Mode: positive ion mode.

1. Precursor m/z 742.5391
x=742.5341 y=1.000 "precursor"; x=184.0741 y=0.121 "C5H15NO4P+"; x=429.3735 y=0.104 "C29H49O2+"; x=279.1550 y=0.083; x=464.4185 y=0.029; x=447.3554 y=0.027; x=149.0247 y=0.021; x=205.0819 y=0.017; x=559.4738 y=0.011 "C36H63O4+ (loss of C5H14NO4P)"; x=281.0549 y=0.008
Annotation: The ion is C41H77NO8P+. Class: Glycerophospholipids. RT = 328 s

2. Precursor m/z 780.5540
x=780.5536 y=1.000 "precursor"; x=184.0731 y=0.176 "C5H15NO4P+"; x=745.1931 y=0.015; x=357.0686 y=0.013; x=373.0996 y=0.011; x=447.1176 y=0.008; x=431.0887 y=0.007; x=375.0929 y=0.007; x=372.1021 y=0.006; x=374.1057 y=0.006
Annotation: Fragments are those of a phosphatidylcholine. Mass fits PC 36:5, C44H78NO8P, as [M+H]+. RT = 329 s

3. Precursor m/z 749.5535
x=749.5582 y=1.000 "precursor"; x=690.4835 y=0.175 "C38H70NNaO6P+ (loss of C3H9N)"; x=566.4933 y=0.123; x=184.0732 y=0.018; x=470.3637 y=0.006
Annotation: Likely formula C41H79N2O6P ([M+Na]+, ion C41H79N2NaO6P+). RT = 331 s

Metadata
Run type: pooled QC
Method: positive mode QTOF lipidomics
Dataset: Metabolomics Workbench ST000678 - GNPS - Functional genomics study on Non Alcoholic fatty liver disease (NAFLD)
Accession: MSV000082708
